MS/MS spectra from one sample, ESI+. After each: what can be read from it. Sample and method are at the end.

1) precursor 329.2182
85.0284[3](C4H5O2+) 93.0698[4](C7H9+) 95.0855[17](C7H11+) 109.1012[8](C8H13+) 112.0868[11](C5H10N3+) 114.0914[5](C6H12NO+) 115.0867[6](C5H11N2O+) 116.0705[14](C5H10NO2+) 119.0854[8](C9H11+) 130.0975[5](C5H12N3O+ loss of C10H17NO3) 137.0960[12](C9H13O+ loss of C6H16N4O3) 154.1225[3](C9H16NO+ loss of C6H13N3O3) 155.1066[53](C9H15O2+ loss of C6H14N4O2) 158.0924[28](C6H12N3O2+ loss of C9H17NO2) 175.1188[45](C6H15N4O2+ loss of C9H14O2) 251.1752[6](C14H23N2O2+ loss of CH6N2O2) 267.2177[3](C14H27N4O+ loss of CH2O3) 270.1699[4](C14H24NO4+ loss of CH5N3) 294.1812[5](C15H24N3O3+ loss of H2O + NH3) 311.2075[4](C15H27N4O3+ loss of H2O) 312.1915[5](C15H26N3O4+ loss of NH3) 329.2181[100](C15H29N4O4+ precursor)
-> C15H29N4O4+; most likely C15H28N4O4 as [M+H]+. No structure assigned. Likely class: Carboxylic acids and derivatives. (p = 0.97). Retention time: 171 s.

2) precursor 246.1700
81.0224[4] 81.0700[9](C6H9+ loss of C6H15NO4) 87.0442[10](C4H7O2+ loss of C8H17NO2) 95.0856[31](C7H11+ loss of C5H13NO4) 99.0439[4](C5H7O2+ loss of C7H17NO2) 104.0707[7] 107.0852[5](C8H11+ loss of C4H13NO4) 113.0598[7](C6H9O2+ loss of C6H15NO2) 120.0805[6] 121.0648[12](C8H9O+ loss of C4H15NO3) 123.0803[11](C8H11O+ loss of C4H13NO3) 125.0597[35](C7H9O2+ loss of C5H15NO2) 133.1013[6](C10H13+ loss of C2H11NO4) 147.1165[6](C11H15+ loss of CH9NO4) 165.1271[18](C11H17O+ loss of CH7NO3) 175.1111[8](C12H15O+ loss of H9NO3) 183.1380[10](C11H19O2+ loss of CH5NO2) 186.1487[8](C10H20NO2+ loss of C2H4O2) 188.0711[5] 193.1223[62](C12H17O2+ loss of 2 H2O + NH3) 207.1153[5] 211.1327[100](C12H19O3+ loss of H2O + NH3)
-> C12H24NO4+; most likely C12H20O4 as [M+NH4]+. No structure assigned. (p = 0.97). Retention time: 169 s.

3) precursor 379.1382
91.0543[4] 99.0441[3] 109.0648[3] 114.0914[14] 121.0646[5](C8H9O+) 125.0597[3] 147.0440[3] 153.0544[4](C8H9O3+) 165.0540[3] 167.0700[14](C9H11O3+) 171.0654[4] 179.0703[37](C10H11O3+) 181.0495[97](C9H9O4+ loss of C10H14O4) 181.0844[8] 193.0862[3] 207.0651[100](C11H11O4+ loss of C8H12O4) 213.0914[5](C14H13O2+ loss of C5H10O6) 241.0857[7](C15H13O3+ loss of C4H10O5) 269.0811[5](C16H13O4+ loss of C3H10O4) 273.1125[9](C16H17O4+ loss of C3H6O4) 301.1065[11](C17H17O5+ loss of C2H6O3) 333.1336[12](C18H21O6+ loss of CH2O2)
-> Ion formula C19H23O8+; adduct and structure open. (p = 1.00). Retention time: 174 s.

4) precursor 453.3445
83.0857[2](C6H11+) 96.0807[5](C6H10N+) 100.1121[21](C6H14N+) 113.1073[2](C6H13N2+) 114.0914[21](C6H12NO+) 115.0948[2] 128.0707[2](C6H10NO2+) 139.0865[3](C7H11N2O+) 140.0705[1](C7H10NO2+) 182.1539[7](C11H20NO+) 209.1649[32](C12H21N2O+) 210.1487[22](C12H20NO2+) 226.1915[10](C12H24N3O+) 227.1754[5](C12H23N2O2+) 228.1591[6](C12H22NO3+) 308.2701[1](C18H34N3O+ loss of C6H11NO3) 322.2484[6](C18H32N3O2+ loss of C6H13NO2) 326.2801[4](C18H36N3O2+ loss of C6H9NO2) 336.2278[7](C18H30N3O3+ loss of C6H15NO) 340.2613[2] 435.3329[30](C24H43N4O3+ loss of H2O) 453.3435[100](C24H45N4O4+ precursor)
-> Ion formula C24H45N4O4+; adduct and structure open. Likely class: Lactams. (p = 1.00). Retention time: 174 s.

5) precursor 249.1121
128.0619[4](C10H8+•) 129.0697[12](C10H9+ loss of C4H8O4) 131.0855[17](C10H11+ loss of C4H6O4) 141.0697[4](C11H9+ loss of C3H8O4) 143.0853[4](C11H11+ loss of C3H6O4) 144.0570[4](C10H8O+•) 145.0647[4](C10H9O+ loss of C4H8O3) 157.0648[8](C11H9O+ loss of C3H8O3) 159.0804[34](C11H11O+ loss of C3H6O3) 161.0960[10](C11H13O+ loss of C3H4O3) 170.0725[5](C12H10O+•) 171.0802[7](C12H11O+ loss of C2H6O3) 173.0596[4](C11H9O2+ loss of C3H8O2) 187.0753[25](C12H11O2+ loss of C2H6O2) 189.0909[12](C12H13O2+ loss of C2H4O2) 199.0752[4](C13H11O2+ loss of CH6O2) 203.0700[3](C12H11O3+ loss of C2H6O) 204.0780[16](C12H12O3+•) 216.0782[5](C13H12O3+•) 221.1172[4](C13H17O3+ loss of CO) 231.1016[10](C14H15O3+ loss of H2O) 249.1121[100](C14H17O4+ precursor)
-> Ion formula C14H17O4+; adduct and structure open. (p = 1.00). Retention time: 173 s.

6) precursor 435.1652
107.0491[14](C7H7O+) 114.0913[10] 145.0647[6](C10H9O+) 157.0646[4] 159.0809[4] 161.0597[4](C10H9O2+) 167.0702[48](C9H11O3+) 173.0595[6](C11H9O2+) 181.0494[100](C9H9O4+) 187.0752[8](C12H11O2+) 201.0546[10](C12H9O3+) 205.0856[6](C12H13O3+) 218.0572[7] 221.0804[6](C12H13O4+) 233.0807[72](C13H13O4+) 245.0808[4] 263.0918[8](C14H15O5+ loss of C8H12O4) 355.1183[4](C20H19O6+ loss of C2H8O3) 367.1164[4] 387.1431[5](C21H23O7+ loss of CH4O2) 399.1428[4](C22H23O7+ loss of 2 H2O) 417.1543[29](C22H25O8+ loss of H2O)
-> C22H27O9+; most likely C22H26O9 as [M+H]+. No structure assigned. Likely class: Furanoid lignans. (p = 0.98). Retention time: 173 s.
Ranked candidates for C22H26O9 [M+H]+: Ciwujiatone, COc1cc(C(=O)C2COC(c3cc(OC)c(O)c(OC)c3)C2CO)cc(OC)c1O: 45% | COc1cc(C2OCC3C2COC3(O)c2cc(OC)c(O)c(OC)c2)cc(OC)c1O (in silico): 3% | something else: 52%

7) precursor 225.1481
95.0491[47](C6H7O+ loss of C7H14O2) 97.0648[28](C6H9O+ loss of C7H12O2) 99.0440[94](C5H7O2+ loss of C8H14O) 105.0699[25](C8H9+ loss of C5H12O3) 107.0855[38](C8H11+ loss of C5H10O3) 109.0648[45](C7H9O+ loss of C6H12O2) 119.0855[37](C9H11+ loss of C4H10O3) 121.1011[29](C9H13+ loss of C4H8O3) 123.0804[40](C8H11O+ loss of C5H10O2) 125.0960[77] 133.1012[24](C10H13+ loss of C3H8O3) 137.0960[36](C9H13O+ loss of C4H8O2) 147.1167[26](C11H15+ loss of C2H6O3) 149.0961[49](C10H13O+ loss of C3H8O2) 161.0959[40](C11H13O+ loss of C2H8O2) 167.1064[25](C10H15O2+ loss of C3H6O) 179.1066[43](C11H15O2+ loss of C2H6O) 189.0906[31] 189.1271[29](C13H17O+ loss of 2 H2O) 207.1017[42] 207.1378[100](C13H19O2+ loss of H2O) 225.1476[41](C13H21O3+ precursor)
-> Ion formula C13H21O3+; adduct and structure open. (p = 1.00). Retention time: 171 s.

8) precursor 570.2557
96.0804[3] 114.0913[39] 131.0846[3] 161.0960[3] 167.0700[4](C9H11O3+) 181.0861[10](C10H13O3+) 187.0753[4](C12H11O2+) 189.0914[13](C12H13O2+) 209.1647[5] 219.1016[6](C13H15O3+) 227.1747[9] 228.1591[7](C12H22NO3+) 233.1170[3] 249.1120[100](C14H17O4+) 267.1218[3] 285.1112[5](C17H17O4+) 315.1232[3] 317.1376[3] 341.2437[4] 361.1626[8] 368.2523[3] 552.4006[7]
-> Ion formula C27H40NO12+; adduct and structure open. (p = 1.00). Retention time: 173 s.

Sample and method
Species named by the depositors: Homo sapiens
MS platform: Q Exactive
Extract: ethanol
Material: surface swab
Setting: house
Data set: Homechem LCMS data
MassIVE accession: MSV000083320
